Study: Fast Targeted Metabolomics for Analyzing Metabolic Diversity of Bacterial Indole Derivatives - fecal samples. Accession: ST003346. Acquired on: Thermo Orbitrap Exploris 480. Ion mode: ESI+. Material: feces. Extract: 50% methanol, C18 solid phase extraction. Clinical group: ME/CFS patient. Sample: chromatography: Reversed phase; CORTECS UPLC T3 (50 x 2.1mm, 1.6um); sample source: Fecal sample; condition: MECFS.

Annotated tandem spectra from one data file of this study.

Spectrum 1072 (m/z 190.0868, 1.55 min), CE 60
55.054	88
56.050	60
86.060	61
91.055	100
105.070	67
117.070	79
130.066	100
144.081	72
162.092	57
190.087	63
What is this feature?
Ion formula C11H12NO2+; adduct and structure open.
Peak assignments: 190.087 precursor; 162.092 C10H12NO+ (loss of CO); 144.081 C10H10N+ (loss of CH2O2); 130.066 C9H8N+ (loss of C2H4O2); 117.070 C9H9+ (loss of C2H3NO2); 105.070 C8H9+ (loss of C3H3NO2); 91.055 C7H7+ (loss of C4H5NO2); 86.060 C4H8NO+ (loss of C7H4O); 56.050 C3H6N+ (loss of C8H6O2); 55.054 C4H7+ (loss of C7H5NO2)

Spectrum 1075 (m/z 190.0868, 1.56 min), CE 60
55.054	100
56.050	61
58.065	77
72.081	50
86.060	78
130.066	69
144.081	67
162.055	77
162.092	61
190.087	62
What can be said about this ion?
Ion formula C11H12NO2+; adduct and structure open.
Peak assignments: 190.087 precursor; 162.092 C10H12NO+ (loss of CO); 162.055 C9H8NO2+ (loss of C2H4); 144.081 C10H10N+ (loss of CH2O2); 130.066 C9H8N+ (loss of C2H4O2); 86.060 C4H8NO+ (loss of C7H4O); 58.065 C3H8N+ (loss of C8H4O2); 56.050 C3H6N+ (loss of C8H6O2); 55.054 C4H7+ (loss of C7H5NO2)

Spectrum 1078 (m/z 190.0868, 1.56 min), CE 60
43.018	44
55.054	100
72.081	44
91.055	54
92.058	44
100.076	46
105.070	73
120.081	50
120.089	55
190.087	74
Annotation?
Ion formula C11H12NO2+; adduct and structure open.
Structure candidates for C11H13NO3 [M+H-H2O]+, most likely first: N-acetylphenylalanine, CC(=O)NC(Cc1ccccc1)C(=O)O 0.30; none of these 0.70
Peak assignments: 190.087 precursor; 120.081 C8H10N+ (loss of C3H2O2); 105.070 C8H9+ (loss of C3H3NO2); 91.055 C7H7+ (loss of C4H5NO2); 55.054 C4H7+ (loss of C7H5NO2); 43.018 C2H3O+ (loss of C9H9NO)

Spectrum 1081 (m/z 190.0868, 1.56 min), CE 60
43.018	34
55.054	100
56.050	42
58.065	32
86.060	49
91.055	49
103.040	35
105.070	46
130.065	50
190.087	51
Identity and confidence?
Ion formula C11H12NO2+; adduct and structure open.
Peak assignments: 190.087 precursor; 130.065 C9H8N+ (loss of C2H4O2); 105.070 C8H9+ (loss of C3H3NO2); 91.055 C7H7+ (loss of C4H5NO2); 86.060 C4H8NO+ (loss of C7H4O); 58.065 C3H8N+ (loss of C8H4O2); 56.050 C3H6N+ (loss of C8H6O2); 55.054 C4H7+ (loss of C7H5NO2); 43.018 C2H3O+ (loss of C9H9NO)

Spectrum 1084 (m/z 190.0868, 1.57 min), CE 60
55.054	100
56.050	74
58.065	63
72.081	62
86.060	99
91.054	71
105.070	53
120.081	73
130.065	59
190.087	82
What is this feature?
Ion formula C11H12NO2+; adduct and structure open.
Peak assignments: 190.087 precursor; 130.065 C9H8N+ (loss of C2H4O2); 120.081 C8H10N+ (loss of C3H2O2); 105.070 C8H9+ (loss of C3H3NO2); 91.054 C7H7+ (loss of C4H5NO2); 86.060 C4H8NO+ (loss of C7H4O); 58.065 C3H8N+ (loss of C8H4O2); 56.050 C3H6N+ (loss of C8H6O2); 55.054 C4H7+ (loss of C7H5NO2)

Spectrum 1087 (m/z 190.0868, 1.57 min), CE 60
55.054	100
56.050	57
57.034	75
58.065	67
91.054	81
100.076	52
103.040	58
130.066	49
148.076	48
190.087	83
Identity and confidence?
Ion formula C11H12NO2+; adduct and structure open.
Peak assignments: 190.087 precursor; 148.076 C9H10NO+ (loss of C2H2O); 130.066 C9H8N+ (loss of C2H4O2); 91.054 C7H7+ (loss of C4H5NO2); 58.065 C3H8N+ (loss of C8H4O2); 57.034 C3H5O+ (loss of C8H7NO); 56.050 C3H6N+ (loss of C8H6O2); 55.054 C4H7+ (loss of C7H5NO2)

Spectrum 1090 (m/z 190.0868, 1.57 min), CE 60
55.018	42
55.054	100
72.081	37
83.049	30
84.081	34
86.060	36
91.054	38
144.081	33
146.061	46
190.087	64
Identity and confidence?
Ion formula C11H12NO2+; adduct and structure open.
Peak assignments: 190.087 precursor; 146.061 C9H8NO+ (loss of C2H4O); 144.081 C10H10N+ (loss of CH2O2); 91.054 C7H7+ (loss of C4H5NO2); 86.060 C4H8NO+ (loss of C7H4O); 83.049 C5H7O+ (loss of C6H5NO); 55.054 C4H7+ (loss of C7H5NO2); 55.018 C3H3O+ (loss of C8H9NO)

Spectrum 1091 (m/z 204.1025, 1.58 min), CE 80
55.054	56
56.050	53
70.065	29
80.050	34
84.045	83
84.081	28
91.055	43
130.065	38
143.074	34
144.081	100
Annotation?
Ion formula C12H14NO2+; adduct and structure open.
Peak assignments: 144.081 C10H10N+ (loss of C2H4O2); 143.074 C10H9N+•; 130.065 C9H8N+ (loss of C3H6O2); 91.055 C7H7+ (loss of C5H7NO2); 84.081 C5H10N+ (loss of C7H4O2); 84.045 C4H6NO+ (loss of C8H8O); 80.050 C5H6N+ (loss of C7H8O2); 70.065 C4H8N+ (loss of C8H6O2); 56.050 C3H6N+ (loss of C9H8O2); 55.054 C4H7+ (loss of C8H7NO2)

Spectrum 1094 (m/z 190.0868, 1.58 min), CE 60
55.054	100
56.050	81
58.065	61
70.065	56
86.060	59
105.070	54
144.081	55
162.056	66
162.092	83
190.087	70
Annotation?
Ion formula C11H12NO2+; adduct and structure open.
Structure candidates, most likely first: N-acetylphenylalanine, CC(=O)NC(Cc1ccccc1)C(=O)O as [M+H-H2O]+ 0.13; CN1C(=O)C23CC4=C(C2)CC3(C4)C1=O as [M+H]+ 0.03; none of these 0.84
Peak assignments: 190.087 precursor; 162.092 C10H12NO+ (loss of CO); 162.056 C9H8NO2+ (loss of C2H4); 144.081 C10H10N+ (loss of CH2O2); 105.070 C8H9+ (loss of C3H3NO2); 86.060 C4H8NO+ (loss of C7H4O); 70.065 C4H8N+ (loss of C7H4O2); 58.065 C3H8N+ (loss of C8H4O2); 56.050 C3H6N+ (loss of C8H6O2); 55.054 C4H7+ (loss of C7H5NO2)

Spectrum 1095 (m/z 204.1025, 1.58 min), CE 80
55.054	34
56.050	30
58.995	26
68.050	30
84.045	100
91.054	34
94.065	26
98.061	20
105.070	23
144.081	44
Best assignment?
Ion formula C12H14NO2+; adduct and structure open.
Peak assignments: 144.081 C10H10N+ (loss of C2H4O2); 105.070 C8H9+ (loss of C4H5NO2); 98.061 C5H8NO+ (loss of C7H6O); 94.065 C6H8N+ (loss of C6H6O2); 91.054 C7H7+ (loss of C5H7NO2); 84.045 C4H6NO+ (loss of C8H8O); 68.050 C4H6N+ (loss of C8H8O2); 56.050 C3H6N+ (loss of C9H8O2); 55.054 C4H7+ (loss of C8H7NO2)

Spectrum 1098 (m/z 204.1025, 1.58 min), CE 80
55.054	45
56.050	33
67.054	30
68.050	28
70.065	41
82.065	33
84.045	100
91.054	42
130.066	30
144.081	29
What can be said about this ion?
Ion formula C12H14NO2+; adduct and structure open.
Peak assignments: 144.081 C10H10N+ (loss of C2H4O2); 130.066 C9H8N+ (loss of C3H6O2); 91.054 C7H7+ (loss of C5H7NO2); 84.045 C4H6NO+ (loss of C8H8O); 82.065 C5H8N+ (loss of C7H6O2); 70.065 C4H8N+ (loss of C8H6O2); 68.050 C4H6N+ (loss of C8H8O2); 67.054 C5H7+ (loss of C7H7NO2); 56.050 C3H6N+ (loss of C9H8O2); 55.054 C4H7+ (loss of C8H7NO2)

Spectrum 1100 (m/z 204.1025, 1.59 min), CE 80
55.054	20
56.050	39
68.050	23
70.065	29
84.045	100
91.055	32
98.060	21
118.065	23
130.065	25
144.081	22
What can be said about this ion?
Ion formula C12H14NO2+; adduct and structure open.
Peak assignments: 144.081 C10H10N+ (loss of C2H4O2); 130.065 C9H8N+ (loss of C3H6O2); 118.065 C8H8N+ (loss of C4H6O2); 98.060 C5H8NO+ (loss of C7H6O); 91.055 C7H7+ (loss of C5H7NO2); 84.045 C4H6NO+ (loss of C8H8O); 70.065 C4H8N+ (loss of C8H6O2); 68.050 C4H6N+ (loss of C8H8O2); 56.050 C3H6N+ (loss of C9H8O2); 55.054 C4H7+ (loss of C8H7NO2)

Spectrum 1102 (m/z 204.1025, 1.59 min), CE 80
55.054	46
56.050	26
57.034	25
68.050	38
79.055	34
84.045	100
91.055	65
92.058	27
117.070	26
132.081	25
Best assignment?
Ion formula C12H14NO2+; adduct and structure open.
Peak assignments: 132.081 C9H10N+ (loss of C3H4O2); 117.070 C9H9+ (loss of C3H5NO2); 91.055 C7H7+ (loss of C5H7NO2); 84.045 C4H6NO+ (loss of C8H8O); 79.055 C6H7+ (loss of C6H7NO2); 68.050 C4H6N+ (loss of C8H8O2); 57.034 C3H5O+ (loss of C9H9NO); 56.050 C3H6N+ (loss of C9H8O2); 55.054 C4H7+ (loss of C8H7NO2)

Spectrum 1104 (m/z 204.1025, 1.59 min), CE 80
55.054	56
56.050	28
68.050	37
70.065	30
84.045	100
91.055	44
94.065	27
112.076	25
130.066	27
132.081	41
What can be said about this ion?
Ion formula C12H14NO2+; adduct and structure open.
Peak assignments: 132.081 C9H10N+ (loss of C3H4O2); 130.066 C9H8N+ (loss of C3H6O2); 112.076 C6H10NO+ (loss of C6H4O); 94.065 C6H8N+ (loss of C6H6O2); 91.055 C7H7+ (loss of C5H7NO2); 84.045 C4H6NO+ (loss of C8H8O); 70.065 C4H8N+ (loss of C8H6O2); 68.050 C4H6N+ (loss of C8H8O2); 56.050 C3H6N+ (loss of C9H8O2); 55.054 C4H7+ (loss of C8H7NO2)

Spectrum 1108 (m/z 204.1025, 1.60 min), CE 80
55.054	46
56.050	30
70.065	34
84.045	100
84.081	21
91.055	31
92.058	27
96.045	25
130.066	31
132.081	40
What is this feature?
Ion formula C12H14NO2+; adduct and structure open.
Peak assignments: 132.081 C9H10N+ (loss of C3H4O2); 130.066 C9H8N+ (loss of C3H6O2); 96.045 C5H6NO+ (loss of C7H8O); 91.055 C7H7+ (loss of C5H7NO2); 84.081 C5H10N+ (loss of C7H4O2); 84.045 C4H6NO+ (loss of C8H8O); 70.065 C4H8N+ (loss of C8H6O2); 56.050 C3H6N+ (loss of C9H8O2); 55.054 C4H7+ (loss of C8H7NO2)

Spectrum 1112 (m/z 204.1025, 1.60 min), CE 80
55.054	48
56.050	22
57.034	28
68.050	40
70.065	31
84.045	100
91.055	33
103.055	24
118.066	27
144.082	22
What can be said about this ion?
Ion formula C12H14NO2+; adduct and structure open.
Peak assignments: 144.082 C10H10N+ (loss of C2H4O2); 118.066 C8H8N+ (loss of C4H6O2); 103.055 C8H7+ (loss of C4H7NO2); 91.055 C7H7+ (loss of C5H7NO2); 84.045 C4H6NO+ (loss of C8H8O); 70.065 C4H8N+ (loss of C8H6O2); 68.050 C4H6N+ (loss of C8H8O2); 57.034 C3H5O+ (loss of C9H9NO); 56.050 C3H6N+ (loss of C9H8O2); 55.054 C4H7+ (loss of C8H7NO2)

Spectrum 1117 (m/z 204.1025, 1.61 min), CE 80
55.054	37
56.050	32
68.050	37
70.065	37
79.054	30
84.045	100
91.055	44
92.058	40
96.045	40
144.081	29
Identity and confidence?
Ion formula C12H14NO2+; adduct and structure open.
Peak assignments: 144.081 C10H10N+ (loss of C2H4O2); 96.045 C5H6NO+ (loss of C7H8O); 91.055 C7H7+ (loss of C5H7NO2); 84.045 C4H6NO+ (loss of C8H8O); 79.054 C6H7+ (loss of C6H7NO2); 70.065 C4H8N+ (loss of C8H6O2); 68.050 C4H6N+ (loss of C8H8O2); 56.050 C3H6N+ (loss of C9H8O2); 55.054 C4H7+ (loss of C8H7NO2)

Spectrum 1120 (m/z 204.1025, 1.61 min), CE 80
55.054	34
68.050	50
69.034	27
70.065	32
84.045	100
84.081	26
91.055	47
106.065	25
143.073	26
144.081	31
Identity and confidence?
Ion formula C12H14NO2+; adduct and structure open.
Peak assignments: 144.081 C10H10N+ (loss of C2H4O2); 143.073 C10H9N+•; 106.065 C7H8N+ (loss of C5H6O2); 91.055 C7H7+ (loss of C5H7NO2); 84.081 C5H10N+ (loss of C7H4O2); 84.045 C4H6NO+ (loss of C8H8O); 70.065 C4H8N+ (loss of C8H6O2); 69.034 C4H5O+ (loss of C8H9NO); 68.050 C4H6N+ (loss of C8H8O2); 55.054 C4H7+ (loss of C8H7NO2)

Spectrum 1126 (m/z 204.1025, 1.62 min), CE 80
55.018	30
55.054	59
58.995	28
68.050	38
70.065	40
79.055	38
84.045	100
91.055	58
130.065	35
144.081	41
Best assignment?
Ion formula C12H14NO2+; adduct and structure open.
Peak assignments: 144.081 C10H10N+ (loss of C2H4O2); 130.065 C9H8N+ (loss of C3H6O2); 91.055 C7H7+ (loss of C5H7NO2); 84.045 C4H6NO+ (loss of C8H8O); 79.055 C6H7+ (loss of C6H7NO2); 70.065 C4H8N+ (loss of C8H6O2); 68.050 C4H6N+ (loss of C8H8O2); 55.054 C4H7+ (loss of C8H7NO2); 55.018 C3H3O+ (loss of C9H11NO)

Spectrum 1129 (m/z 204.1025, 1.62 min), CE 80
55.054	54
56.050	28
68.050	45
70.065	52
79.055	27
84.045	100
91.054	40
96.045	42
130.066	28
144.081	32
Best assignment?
Ion formula C12H14NO2+; adduct and structure open.
Peak assignments: 144.081 C10H10N+ (loss of C2H4O2); 130.066 C9H8N+ (loss of C3H6O2); 96.045 C5H6NO+ (loss of C7H8O); 91.054 C7H7+ (loss of C5H7NO2); 84.045 C4H6NO+ (loss of C8H8O); 79.055 C6H7+ (loss of C6H7NO2); 70.065 C4H8N+ (loss of C8H6O2); 68.050 C4H6N+ (loss of C8H8O2); 56.050 C3H6N+ (loss of C9H8O2); 55.054 C4H7+ (loss of C8H7NO2)

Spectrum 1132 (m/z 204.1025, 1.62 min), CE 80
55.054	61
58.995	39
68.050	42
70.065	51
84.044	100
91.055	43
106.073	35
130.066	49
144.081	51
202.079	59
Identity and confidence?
Ion formula C12H14NO2+; adduct and structure open.
Peak assignments: 144.081 C10H10N+ (loss of C2H4O2); 130.066 C9H8N+ (loss of C3H6O2); 91.055 C7H7+ (loss of C5H7NO2); 84.044 C4H6NO+ (loss of C8H8O); 70.065 C4H8N+ (loss of C8H6O2); 68.050 C4H6N+ (loss of C8H8O2); 55.054 C4H7+ (loss of C8H7NO2)

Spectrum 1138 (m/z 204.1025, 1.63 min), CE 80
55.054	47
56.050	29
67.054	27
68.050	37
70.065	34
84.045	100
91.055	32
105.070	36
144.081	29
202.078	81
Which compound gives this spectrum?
Ion formula C12H14NO2+; adduct and structure open.
Peak assignments: 144.081 C10H10N+ (loss of C2H4O2); 105.070 C8H9+ (loss of C4H5NO2); 91.055 C7H7+ (loss of C5H7NO2); 84.045 C4H6NO+ (loss of C8H8O); 70.065 C4H8N+ (loss of C8H6O2); 68.050 C4H6N+ (loss of C8H8O2); 67.054 C5H7+ (loss of C7H7NO2); 56.050 C3H6N+ (loss of C9H8O2); 55.054 C4H7+ (loss of C8H7NO2)

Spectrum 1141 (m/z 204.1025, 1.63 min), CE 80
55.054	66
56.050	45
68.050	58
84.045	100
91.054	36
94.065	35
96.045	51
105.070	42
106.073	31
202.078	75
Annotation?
Ion formula C12H14NO2+; adduct and structure open.
Peak assignments: 105.070 C8H9+ (loss of C4H5NO2); 96.045 C5H6NO+ (loss of C7H8O); 94.065 C6H8N+ (loss of C6H6O2); 91.054 C7H7+ (loss of C5H7NO2); 84.045 C4H6NO+ (loss of C8H8O); 68.050 C4H6N+ (loss of C8H8O2); 56.050 C3H6N+ (loss of C9H8O2); 55.054 C4H7+ (loss of C8H7NO2)

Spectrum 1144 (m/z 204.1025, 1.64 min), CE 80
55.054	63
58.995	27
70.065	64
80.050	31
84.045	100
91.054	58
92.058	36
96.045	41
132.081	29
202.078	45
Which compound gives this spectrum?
Ion formula C12H14NO2+; adduct and structure open.
Peak assignments: 132.081 C9H10N+ (loss of C3H4O2); 96.045 C5H6NO+ (loss of C7H8O); 91.054 C7H7+ (loss of C5H7NO2); 84.045 C4H6NO+ (loss of C8H8O); 80.050 C5H6N+ (loss of C7H8O2); 70.065 C4H8N+ (loss of C8H6O2); 55.054 C4H7+ (loss of C8H7NO2)

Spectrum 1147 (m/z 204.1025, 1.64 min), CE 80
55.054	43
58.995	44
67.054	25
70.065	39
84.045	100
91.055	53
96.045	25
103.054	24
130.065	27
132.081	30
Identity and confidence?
Ion formula C12H14NO2+; adduct and structure open.
Peak assignments: 132.081 C9H10N+ (loss of C3H4O2); 130.065 C9H8N+ (loss of C3H6O2); 103.054 C8H7+ (loss of C4H7NO2); 96.045 C5H6NO+ (loss of C7H8O); 91.055 C7H7+ (loss of C5H7NO2); 84.045 C4H6NO+ (loss of C8H8O); 70.065 C4H8N+ (loss of C8H6O2); 67.054 C5H7+ (loss of C7H7NO2); 55.054 C4H7+ (loss of C8H7NO2)

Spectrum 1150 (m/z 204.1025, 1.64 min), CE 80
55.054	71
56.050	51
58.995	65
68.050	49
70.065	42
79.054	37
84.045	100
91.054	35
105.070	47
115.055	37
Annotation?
Ion formula C12H14NO2+; adduct and structure open.
Peak assignments: 115.055 C9H7+ (loss of C3H7NO2); 105.070 C8H9+ (loss of C4H5NO2); 91.054 C7H7+ (loss of C5H7NO2); 84.045 C4H6NO+ (loss of C8H8O); 79.054 C6H7+ (loss of C6H7NO2); 70.065 C4H8N+ (loss of C8H6O2); 68.050 C4H6N+ (loss of C8H8O2); 56.050 C3H6N+ (loss of C9H8O2); 55.054 C4H7+ (loss of C8H7NO2)

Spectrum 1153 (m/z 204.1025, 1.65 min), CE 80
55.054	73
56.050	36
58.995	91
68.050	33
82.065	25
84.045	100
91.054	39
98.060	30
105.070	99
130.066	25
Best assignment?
Ion formula C12H14NO2+; adduct and structure open.
Peak assignments: 130.066 C9H8N+ (loss of C3H6O2); 105.070 C8H9+ (loss of C4H5NO2); 98.060 C5H8NO+ (loss of C7H6O); 91.054 C7H7+ (loss of C5H7NO2); 84.045 C4H6NO+ (loss of C8H8O); 82.065 C5H8N+ (loss of C7H6O2); 68.050 C4H6N+ (loss of C8H8O2); 56.050 C3H6N+ (loss of C9H8O2); 55.054 C4H7+ (loss of C8H7NO2)

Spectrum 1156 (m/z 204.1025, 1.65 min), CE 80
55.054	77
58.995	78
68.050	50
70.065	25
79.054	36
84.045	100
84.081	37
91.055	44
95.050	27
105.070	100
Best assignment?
Ion formula C12H14NO2+; adduct and structure open.
Peak assignments: 105.070 C8H9+ (loss of C4H5NO2); 95.050 C6H7O+ (loss of C6H7NO); 91.055 C7H7+ (loss of C5H7NO2); 84.081 C5H10N+ (loss of C7H4O2); 84.045 C4H6NO+ (loss of C8H8O); 79.054 C6H7+ (loss of C6H7NO2); 70.065 C4H8N+ (loss of C8H6O2); 68.050 C4H6N+ (loss of C8H8O2); 55.054 C4H7+ (loss of C8H7NO2)

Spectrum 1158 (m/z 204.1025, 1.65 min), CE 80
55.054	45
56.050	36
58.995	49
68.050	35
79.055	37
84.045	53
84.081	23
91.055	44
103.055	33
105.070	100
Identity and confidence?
Ion formula C12H14NO2+; adduct and structure open.
Peak assignments: 105.070 C8H9+ (loss of C4H5NO2); 103.055 C8H7+ (loss of C4H7NO2); 91.055 C7H7+ (loss of C5H7NO2); 84.081 C5H10N+ (loss of C7H4O2); 84.045 C4H6NO+ (loss of C8H8O); 79.055 C6H7+ (loss of C6H7NO2); 68.050 C4H6N+ (loss of C8H8O2); 56.050 C3H6N+ (loss of C9H8O2); 55.054 C4H7+ (loss of C8H7NO2)

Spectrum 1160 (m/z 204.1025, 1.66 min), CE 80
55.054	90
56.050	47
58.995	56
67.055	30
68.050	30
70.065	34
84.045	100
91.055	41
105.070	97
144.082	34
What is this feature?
Ion formula C12H14NO2+; adduct and structure open.
Peak assignments: 144.082 C10H10N+ (loss of C2H4O2); 105.070 C8H9+ (loss of C4H5NO2); 91.055 C7H7+ (loss of C5H7NO2); 84.045 C4H6NO+ (loss of C8H8O); 70.065 C4H8N+ (loss of C8H6O2); 68.050 C4H6N+ (loss of C8H8O2); 67.055 C5H7+ (loss of C7H7NO2); 56.050 C3H6N+ (loss of C9H8O2); 55.054 C4H7+ (loss of C8H7NO2)
